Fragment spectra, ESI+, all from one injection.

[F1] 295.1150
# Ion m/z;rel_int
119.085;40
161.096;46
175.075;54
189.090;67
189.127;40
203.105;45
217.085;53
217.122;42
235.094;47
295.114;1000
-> The ion is C13H20NaO6+. This ion alone may not settle the call. tR 403 s.

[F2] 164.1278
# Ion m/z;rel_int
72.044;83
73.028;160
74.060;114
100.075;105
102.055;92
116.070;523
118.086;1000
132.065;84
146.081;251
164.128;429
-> Main product ions: 118.086 C5H12NO2+, 116.070 C5H10NO2+, 73.028 C3H5O2+. The ion is C7H18NO3+. tR 77 s.
Structure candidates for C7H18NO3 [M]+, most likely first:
- tris(2-hydroxyethyl)-methylazanium, C[N+](CCO)(CCO)CCO: 0.52
- other: 0.48

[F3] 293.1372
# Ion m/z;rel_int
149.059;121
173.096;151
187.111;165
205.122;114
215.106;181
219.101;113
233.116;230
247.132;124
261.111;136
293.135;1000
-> Unknown. tR 456 s.

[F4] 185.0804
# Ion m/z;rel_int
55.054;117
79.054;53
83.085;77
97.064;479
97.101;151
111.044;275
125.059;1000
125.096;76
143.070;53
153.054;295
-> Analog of Penicillic acid (C=C(C)C(=O)C(=CC(=O)O)OC); mass difference +14.0157, +CH2. Likely C9H12O4, observed as [M+H]+. The link is tentative. tR 377 s.

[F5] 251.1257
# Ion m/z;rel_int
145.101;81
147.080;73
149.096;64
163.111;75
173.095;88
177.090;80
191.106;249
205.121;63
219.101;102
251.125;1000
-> The ion is C12H20NaO4+. tR 487 s.

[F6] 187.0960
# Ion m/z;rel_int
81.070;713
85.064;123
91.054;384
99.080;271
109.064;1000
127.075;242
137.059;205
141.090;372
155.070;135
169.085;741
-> Peaks explained: 169.085 C9H13O3+, 109.064 C7H9O+. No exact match. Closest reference: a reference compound, CC=CC(CC(=O)O)CC(=O)O ([M+H]+ 173.0808), shifted by +14.0157 (+CH2). Likely C9H14O4, observed as [M+H]+. The link is tentative. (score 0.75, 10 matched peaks). tR 358 s.

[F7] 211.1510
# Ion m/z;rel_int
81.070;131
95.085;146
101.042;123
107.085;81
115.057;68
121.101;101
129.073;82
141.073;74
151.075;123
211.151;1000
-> Fragment formulas: 101.042 C5H9S+, 95.085 C7H11+, 81.070 C6H9+. The ion is C13H23S+. tR 250 s.

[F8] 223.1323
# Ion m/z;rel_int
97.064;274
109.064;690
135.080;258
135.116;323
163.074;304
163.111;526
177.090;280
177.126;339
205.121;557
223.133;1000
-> Main product ions: 205.121 C13H17O2+, 177.126 C12H17O+, 163.111 C11H15O+, 109.064 C7H9O+. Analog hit: Rupestonic acid | C=C(C(=O)O)C1CCC(C)C2CC(=O)C(C)=C2C1 | [M+H]+ | delta -26.0157 | -C2H2. Ion C13H19O3+, neutral C13H18O3. The formula is firmer than the structure. tR 304 s.

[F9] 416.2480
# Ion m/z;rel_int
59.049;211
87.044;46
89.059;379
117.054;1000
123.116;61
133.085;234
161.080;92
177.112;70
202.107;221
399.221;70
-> The ion is C17H38NO10+. Class: Carboxylic acids and derivatives. tR 288 s.

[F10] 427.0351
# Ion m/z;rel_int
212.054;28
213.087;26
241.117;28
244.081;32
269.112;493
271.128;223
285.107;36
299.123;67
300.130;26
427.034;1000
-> Unknown. tR 182 s.

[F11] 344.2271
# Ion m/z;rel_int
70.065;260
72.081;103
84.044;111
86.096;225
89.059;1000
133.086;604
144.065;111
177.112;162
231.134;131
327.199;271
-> Fragments: 177.112 C8H17O4+, 133.086 C6H13O3+, 89.059 C4H9O2+. The ion is C14H34NO8+. Class: Organooxygen compounds. tR 236 s.

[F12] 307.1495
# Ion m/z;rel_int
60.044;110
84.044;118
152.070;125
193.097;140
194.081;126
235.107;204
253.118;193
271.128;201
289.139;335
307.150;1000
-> Ion C12H23N2O7+, likely [M+H]+ of C12H22N2O7; structure open. tR 82 s.

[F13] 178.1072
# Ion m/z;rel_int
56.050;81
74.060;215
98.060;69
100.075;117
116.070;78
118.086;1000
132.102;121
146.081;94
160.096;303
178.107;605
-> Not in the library, but it fragments like Bicine (O=C(O)CN(CCO)CCO) offset by +14.0157 = +CH2. Formula C7H15NO4, [M+H]+. Likely change: one more CH2 (methylated form or homolog). The formula is firmer than the structure. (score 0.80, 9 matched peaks). tR 76 s.

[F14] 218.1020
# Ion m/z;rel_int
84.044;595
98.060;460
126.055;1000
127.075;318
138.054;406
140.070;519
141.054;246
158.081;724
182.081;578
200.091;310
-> Fragments: 158.081 C7H12NO3+, 126.055 C6H8NO2+. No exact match. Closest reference: N-Acetyl-D-Mannosamine, CC(=O)NC(C=O)C(O)C(O)C(O)CO ([M+H-H2O]+ 204.0866), shifted by +14.0157 (+CH2). Ion formula C9H16NO5+. The formula is firmer than the structure. tR 160 s.

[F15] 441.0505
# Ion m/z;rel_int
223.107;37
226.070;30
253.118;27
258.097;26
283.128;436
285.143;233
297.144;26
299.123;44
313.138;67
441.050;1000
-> No confident match or formula. tR 216 s.

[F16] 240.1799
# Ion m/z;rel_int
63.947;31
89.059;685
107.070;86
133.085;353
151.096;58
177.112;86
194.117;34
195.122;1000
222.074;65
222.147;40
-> Ion C10H26NO5+, likely [M+NH4]+ of C10H22O5; structure open. Class: Organooxygen compounds. tR 163 s.
Structure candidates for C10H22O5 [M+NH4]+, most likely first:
- 3,6,9,12-Tetraoxatetradecan-1-ol, CCOCCOCCOCCOCCO: 0.25
- other: 0.75

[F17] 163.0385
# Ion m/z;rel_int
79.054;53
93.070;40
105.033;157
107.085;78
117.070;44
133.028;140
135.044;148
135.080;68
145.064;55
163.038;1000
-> The ion is C9H7O3+. tR 468 s.

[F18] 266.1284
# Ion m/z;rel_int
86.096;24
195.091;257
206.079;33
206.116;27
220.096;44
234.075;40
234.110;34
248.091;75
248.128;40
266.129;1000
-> Not annotated. tR 291 s.

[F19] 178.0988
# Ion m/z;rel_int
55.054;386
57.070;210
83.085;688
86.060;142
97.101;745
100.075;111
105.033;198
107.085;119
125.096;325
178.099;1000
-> Fragment formulas: 100.075 C5H10NO+, 97.101 C7H13+, 86.060 C4H8NO+, 83.085 C6H11+, 57.070 C4H9+, 55.054 C4H7+. Ion C8H17ClNO+, likely [M+H]+ of C8H16ClNO; structure open. tR 447 s.
Structure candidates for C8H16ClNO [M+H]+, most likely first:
- 8-chlorooctanamide, NC(=O)CCCCCCCCl: 0.51
- other: 0.49

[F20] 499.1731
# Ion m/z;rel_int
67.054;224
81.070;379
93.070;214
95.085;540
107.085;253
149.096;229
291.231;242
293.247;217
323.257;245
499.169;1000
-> Assigned ions: 149.096 C10H13O+, 107.085 C8H11+, 95.085 C7H11+, 81.070 C6H9+. Formula C25H32O8 ([M+K]+), rings plus double bonds: 10. No structure assigned. tR 585 s.

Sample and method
Source given for the study: environmental samples
Extract: PPL solid-phase extraction
Material: algae extract 15% in marine DOM
Method: laboratory 16
Project: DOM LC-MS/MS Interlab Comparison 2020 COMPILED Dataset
